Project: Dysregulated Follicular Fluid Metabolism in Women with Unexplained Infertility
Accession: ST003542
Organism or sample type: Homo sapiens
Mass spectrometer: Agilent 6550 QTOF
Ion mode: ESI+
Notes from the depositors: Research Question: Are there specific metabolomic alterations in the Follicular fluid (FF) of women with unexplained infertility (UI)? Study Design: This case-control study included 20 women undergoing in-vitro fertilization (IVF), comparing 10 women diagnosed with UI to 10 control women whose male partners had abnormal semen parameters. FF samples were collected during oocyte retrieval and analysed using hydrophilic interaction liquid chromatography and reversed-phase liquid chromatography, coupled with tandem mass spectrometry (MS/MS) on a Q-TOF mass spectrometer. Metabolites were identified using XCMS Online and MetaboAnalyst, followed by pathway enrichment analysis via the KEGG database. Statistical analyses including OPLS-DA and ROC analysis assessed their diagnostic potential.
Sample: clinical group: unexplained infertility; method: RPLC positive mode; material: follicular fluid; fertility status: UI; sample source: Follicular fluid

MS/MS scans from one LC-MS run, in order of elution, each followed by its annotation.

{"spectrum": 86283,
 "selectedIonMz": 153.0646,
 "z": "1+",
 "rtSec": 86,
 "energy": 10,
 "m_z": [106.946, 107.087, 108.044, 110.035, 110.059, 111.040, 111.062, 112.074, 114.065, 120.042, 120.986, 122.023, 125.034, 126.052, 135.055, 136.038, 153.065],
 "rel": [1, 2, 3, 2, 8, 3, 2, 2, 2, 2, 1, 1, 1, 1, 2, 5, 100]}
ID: The ion is C7H9N2O2+.
Peaks: 153.065 = precursor; 136.038 = C7H6NO2+; 135.055 = C7H7N2O+; 125.034 = C5H5N2O2+; 122.023 = C6H4NO2+; 110.059 = C6H8NO+; 110.035 = C6H6O2+•; 108.044 = C6H6NO+

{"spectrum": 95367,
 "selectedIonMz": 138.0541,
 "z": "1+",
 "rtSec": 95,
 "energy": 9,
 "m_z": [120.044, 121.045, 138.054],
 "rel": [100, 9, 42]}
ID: The ion is C7H8NO2+.
Peaks: 138.054 = precursor; 120.044 = C7H6NO+

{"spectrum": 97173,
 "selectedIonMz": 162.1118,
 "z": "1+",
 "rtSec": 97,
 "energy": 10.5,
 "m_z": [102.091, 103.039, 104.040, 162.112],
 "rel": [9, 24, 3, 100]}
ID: The ion is C7H16NO3+. Likely class: Organonitrogen compounds.
Peaks: 162.112 = precursor; 103.039 = C4H7O3+; 102.091 = C5H12NO+

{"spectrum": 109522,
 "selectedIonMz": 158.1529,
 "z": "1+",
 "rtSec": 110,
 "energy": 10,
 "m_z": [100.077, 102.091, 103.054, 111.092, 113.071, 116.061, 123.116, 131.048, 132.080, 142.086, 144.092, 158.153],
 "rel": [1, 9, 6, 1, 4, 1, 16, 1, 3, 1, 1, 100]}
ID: The ion is C9H20NO+.
Peaks: 158.153 = precursor; 123.116 = C9H15+; 102.091 = C5H12NO+

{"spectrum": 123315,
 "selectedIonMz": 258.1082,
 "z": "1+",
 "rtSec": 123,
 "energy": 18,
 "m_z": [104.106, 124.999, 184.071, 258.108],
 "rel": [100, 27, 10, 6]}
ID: The ion is C8H21NO6P+. Likely class: Glycerophospholipids.
Peaks: 258.108 = precursor; 124.999 = C2H6O4P+; 104.106 = C5H14NO+

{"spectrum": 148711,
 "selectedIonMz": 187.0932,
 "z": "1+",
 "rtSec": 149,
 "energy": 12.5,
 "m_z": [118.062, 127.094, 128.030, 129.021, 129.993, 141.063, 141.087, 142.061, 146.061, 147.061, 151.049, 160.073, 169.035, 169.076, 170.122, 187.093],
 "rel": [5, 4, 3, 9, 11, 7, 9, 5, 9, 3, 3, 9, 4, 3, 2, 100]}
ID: Unassigned.

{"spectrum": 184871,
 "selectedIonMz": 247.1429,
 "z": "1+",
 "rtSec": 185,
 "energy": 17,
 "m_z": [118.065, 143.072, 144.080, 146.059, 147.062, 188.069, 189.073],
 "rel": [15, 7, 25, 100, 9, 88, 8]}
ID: The ion is C14H19N2O2+. Likely class: Carboxylic acids and derivatives.
Peaks: 188.069 = C11H10NO2+; 146.059 = C9H8NO+; 144.080 = C10H10N+; 118.065 = C8H8N+

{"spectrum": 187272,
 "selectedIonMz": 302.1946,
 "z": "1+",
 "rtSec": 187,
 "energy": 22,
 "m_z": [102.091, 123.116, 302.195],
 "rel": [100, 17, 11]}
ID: Likely formula C15H27NO5 ([M+H]+, ion C15H28NO5+).
Candidates for C15H27NO5 [M+H]+, with the chance of each: CC1(C)CC(OC(=O)CCC(=O)O)CC(C)(C)N1CCO 0.49; CCON1C(C)(C)CC(OC(=O)CCC(=O)O)CC1(C)C 0.10; CC(O)N1C(C)(C)CC(OC(=O)CCC(=O)O)CC1(C)C 0.05; none of these 0.36
Peaks: 302.195 = precursor; 123.116 = C9H15+; 102.091 = C5H12NO+

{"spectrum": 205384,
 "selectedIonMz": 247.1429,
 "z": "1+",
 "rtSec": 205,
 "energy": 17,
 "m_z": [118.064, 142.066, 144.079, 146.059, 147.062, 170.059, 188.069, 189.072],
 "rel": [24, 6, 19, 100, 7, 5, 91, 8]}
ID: The ion is C14H19N2O2+. Likely class: Carboxylic acids and derivatives.
Peaks: 188.069 = C11H10NO2+; 170.059 = C11H8NO+; 146.059 = C9H8NO+; 144.079 = C10H10N+; 118.064 = C8H8N+

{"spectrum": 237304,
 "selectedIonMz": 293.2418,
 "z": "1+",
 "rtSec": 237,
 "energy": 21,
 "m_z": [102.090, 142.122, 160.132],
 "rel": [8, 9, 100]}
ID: Edetol, CC(O)CN(CCN(CC(C)O)CC(C)O)CC(C)O or a close isomer (C14H32N2O4, [M+H]+). Likely class: Organonitrogen compounds.
Candidates for C14H32N2O4 [M+H]+, with the chance of each: Edetol, CC(O)CN(CCN(CC(C)O)CC(C)O)CC(C)O 0.47; none of these 0.53
Peaks: 160.132 = C8H18NO2+; 142.122 = C8H16NO+; 102.090 = C5H12NO+

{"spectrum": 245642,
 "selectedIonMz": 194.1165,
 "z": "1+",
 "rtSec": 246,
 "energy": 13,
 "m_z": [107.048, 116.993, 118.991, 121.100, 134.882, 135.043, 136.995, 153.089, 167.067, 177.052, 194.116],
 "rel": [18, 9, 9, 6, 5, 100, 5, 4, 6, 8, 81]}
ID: The ion is C11H16NO2+.
Peaks: 194.116 = precursor; 135.043 = C8H7O2+; 121.100 = C9H13+; 107.048 = C7H7O+

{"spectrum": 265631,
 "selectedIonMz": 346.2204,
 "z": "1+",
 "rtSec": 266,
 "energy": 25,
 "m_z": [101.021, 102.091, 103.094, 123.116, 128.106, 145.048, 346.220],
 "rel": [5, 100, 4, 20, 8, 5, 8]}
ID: Likely formula C17H31NO6 ([M+H]+, ion C17H32NO6+).
Candidates for C17H31NO6 [M+H]+, with the chance of each: CC1(C)CC(OC(=O)CCC(=O)OCCO)CC(C)(C)N1CCO (in silico) 0.16; CC1(C)CC(OCCOC(=O)CCC(=O)O)CC(C)(C)N1CCO (in silico) 0.05; none of these 0.79
Peaks: 346.220 = precursor; 145.048 = C6H9O4+; 128.106 = C7H14NO+; 123.116 = C9H15+; 102.091 = C5H12NO+

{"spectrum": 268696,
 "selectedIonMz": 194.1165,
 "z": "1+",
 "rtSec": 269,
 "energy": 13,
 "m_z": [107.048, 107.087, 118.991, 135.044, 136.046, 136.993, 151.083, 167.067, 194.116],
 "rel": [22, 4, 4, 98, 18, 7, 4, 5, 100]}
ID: The ion is C11H16NO2+.
Peaks: 194.116 = precursor; 135.044 = C8H7O2+; 107.048 = C7H7O+

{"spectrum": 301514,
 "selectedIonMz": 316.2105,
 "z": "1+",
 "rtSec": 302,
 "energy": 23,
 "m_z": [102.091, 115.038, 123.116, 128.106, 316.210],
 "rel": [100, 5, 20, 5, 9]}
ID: Likely formula C16H29NO5 ([M+H]+, ion C16H30NO5+). Likely class: Fatty Acyls.
Candidates for C16H29NO5 [M+H]+, with the chance of each: COC(=O)CCC(=O)OCCN1C(C)(C)CC(O)CC1(C)C 0.11; CC1(C)CC(OC(=O)CCCC(=O)O)CC(C)(C)N1CCO (in silico) 0.03; COC(=O)CCC(=O)OC1CC(C)(C)N(CCO)C(C)(C)C1 (in silico) 0.03; none of these 0.83
Peaks: 316.210 = precursor; 128.106 = C7H14NO+; 123.116 = C9H15+; 115.038 = C5H7O3+; 102.091 = C5H12NO+

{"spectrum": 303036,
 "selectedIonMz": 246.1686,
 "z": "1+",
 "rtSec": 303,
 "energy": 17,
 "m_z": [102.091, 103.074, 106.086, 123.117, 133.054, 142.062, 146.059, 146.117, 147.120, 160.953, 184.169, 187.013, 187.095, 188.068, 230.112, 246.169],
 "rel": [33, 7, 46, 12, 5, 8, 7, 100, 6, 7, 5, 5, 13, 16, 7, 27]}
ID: The ion is C12H24NO4+.
Peaks: 246.169 = precursor; 187.095 = C9H15O4+; 184.169 = C11H22NO+; 146.117 = C7H16NO2+; 123.117 = C9H15+; 106.086 = C4H12NO2+; 103.074 = C5H11O2+; 102.091 = C5H12NO+

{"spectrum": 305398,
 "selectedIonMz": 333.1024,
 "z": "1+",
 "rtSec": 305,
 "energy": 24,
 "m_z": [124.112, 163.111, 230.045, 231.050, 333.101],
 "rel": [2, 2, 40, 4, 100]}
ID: No confident match or formula.

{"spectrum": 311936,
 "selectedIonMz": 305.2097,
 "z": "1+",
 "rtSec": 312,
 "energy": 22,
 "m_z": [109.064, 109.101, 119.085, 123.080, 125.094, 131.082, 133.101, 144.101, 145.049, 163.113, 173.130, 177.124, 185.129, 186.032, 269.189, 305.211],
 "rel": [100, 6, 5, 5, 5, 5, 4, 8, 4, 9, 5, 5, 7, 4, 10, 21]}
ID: The ion is C19H29O3+. Likely class: Steroids and steroid derivatives.
Candidates for C19H28O3 [M+H]+, with the chance of each: 11beta,17beta-dihydroxyandrost-4-ene-3-one, CC12CCC(=O)C=C1CCC1C2C(O)CC2(C)C(O)CCC12 0.24; 16beta,17beta-Dihydroxy-16-methylestr-4-en-3-one, CC1(O)CC2C3CCC4=CC(=O)CCC4C3CCC2(C)C1O 0.08; CCC12CC(O)C3C4CCC(=O)C=C4CCC3C1CCC2O 0.08; CC12CCC(=O)C=C1CCC1C2CCC2(C)C1CCC2(O)O 0.05; none of these 0.55
Peaks: 305.211 = precursor; 269.189 = C19H25O+; 173.130 = C13H17+; 133.101 = C10H13+; 123.080 = C8H11O+; 119.085 = C9H11+; 109.101 = C8H13+; 109.064 = C7H9O+

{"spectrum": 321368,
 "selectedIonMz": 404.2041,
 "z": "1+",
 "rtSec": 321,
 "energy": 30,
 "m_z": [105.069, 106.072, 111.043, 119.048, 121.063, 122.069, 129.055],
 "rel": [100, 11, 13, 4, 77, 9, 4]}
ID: Likely formula C22H26O6 ([M+NH4]+, ion C22H30NO6+).
Candidates for C22H26O6 [M+NH4]+, with the chance of each: Cc1ccc(C2OC3COC(c4ccc(C)cc4)OC3C(C(O)CO)O2)cc1 0.47; Cc1ccc(C2OCC(C(O)C(O)C3COC(c4ccc(C)cc4)O3)O2)cc1 0.09; Cc1ccccc1C1OC2COC(c3ccccc3C)OC2C(C(O)CO)O1 0.04; Cc1ccc(C2OCC(C3OC(c4ccc(C)cc4)OC3C(O)CO)O2)cc1 0.03; none of these 0.37
Peaks: 121.063 = C8H9O+; 119.048 = C8H7O+; 111.043 = C6H7O2+; 105.069 = C8H9+

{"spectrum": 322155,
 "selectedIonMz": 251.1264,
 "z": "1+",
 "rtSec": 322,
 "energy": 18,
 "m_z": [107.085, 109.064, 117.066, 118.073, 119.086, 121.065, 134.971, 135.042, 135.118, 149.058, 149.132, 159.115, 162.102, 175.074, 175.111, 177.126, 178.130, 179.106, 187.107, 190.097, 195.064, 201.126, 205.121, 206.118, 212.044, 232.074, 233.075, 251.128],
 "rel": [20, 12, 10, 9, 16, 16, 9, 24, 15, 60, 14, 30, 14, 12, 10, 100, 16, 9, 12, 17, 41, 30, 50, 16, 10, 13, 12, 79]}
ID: Likely formula C14H18O4 ([M+H]+, ion C14H19O4+).
Peaks: 251.128 = precursor; 205.121 = C13H17O2+; 195.064 = C10H11O4+; 190.097 = C12H14O2+•; 179.106 = C11H15O2+; 177.126 = C12H17O+; 175.111 = C12H15O+; 175.074 = C11H11O2+; 162.102 = C11H14O+•; 159.115 = C12H15+; 149.132 = C11H17+; 149.058 = C9H9O2+; 119.086 = C9H11+; 109.064 = C7H9O+; 107.085 = C8H11+

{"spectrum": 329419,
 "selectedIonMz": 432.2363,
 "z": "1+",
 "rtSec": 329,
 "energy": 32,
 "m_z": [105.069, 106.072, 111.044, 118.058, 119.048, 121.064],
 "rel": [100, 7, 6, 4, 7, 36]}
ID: Likely formula C24H30O6 ([M+NH4]+, ion C24H34NO6+).
Peaks: 121.064 = C8H9O+; 119.048 = C8H7O+; 111.044 = C6H7O2+; 105.069 = C8H9+

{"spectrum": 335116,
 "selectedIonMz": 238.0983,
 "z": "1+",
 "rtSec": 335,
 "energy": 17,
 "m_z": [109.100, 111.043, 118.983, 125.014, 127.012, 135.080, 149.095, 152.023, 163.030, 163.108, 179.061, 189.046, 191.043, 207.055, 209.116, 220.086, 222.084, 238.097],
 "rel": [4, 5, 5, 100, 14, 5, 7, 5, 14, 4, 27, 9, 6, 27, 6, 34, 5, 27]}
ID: Ketamine, CNC1(c2ccccc2Cl)CCCCC1=O; C13H16ClNO, [M+H]+. No standard was run. Likely class: Benzene and substituted derivatives.
Candidates for C13H16ClNO [M+H]+, with the chance of each: Ketamine, CNC1(c2ccccc2Cl)CCCCC1=O 0.91; none of these 0.09
Peaks: 238.097 = precursor; 220.086 = C13H15ClN+; 207.055 = C12H12ClO+; 189.046 = C12H10Cl+; 179.061 = C11H12Cl+; 163.030 = C10H8Cl+; 149.095 = C10H13O+; 135.080 = C9H11O+; 125.014 = C7H6Cl+ chlorobenzyl; 109.100 = C8H13+

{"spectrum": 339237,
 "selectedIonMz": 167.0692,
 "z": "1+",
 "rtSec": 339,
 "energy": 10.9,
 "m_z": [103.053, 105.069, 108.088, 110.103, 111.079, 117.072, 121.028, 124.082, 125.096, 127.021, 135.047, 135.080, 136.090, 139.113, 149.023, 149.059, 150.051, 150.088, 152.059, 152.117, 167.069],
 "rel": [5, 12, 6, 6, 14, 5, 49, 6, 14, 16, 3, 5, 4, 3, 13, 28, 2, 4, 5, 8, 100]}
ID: The ion is C9H11O3+.
Candidates for C9H10O3 [M+H]+, with the chance of each: 8-hydroxy-3,4,4a,5-tetrahydroisochromen-1-one, O=C1OCCC2CC=CC(O)=C12 0.26; Ethyl salicylate, CCOC(=O)c1ccccc1O 0.09; 4,4a,5,7-tetrahydro-3H-isochromene-1,6-dione, O=C1CC=C2C(=O)OCCC2C1 0.06; none of these 0.59
Peaks: 167.069 = precursor; 149.059 = C9H9O2+; 121.028 = C7H5O2+; 111.079 = C7H11O+; 105.069 = C8H9+; 103.053 = C8H7+
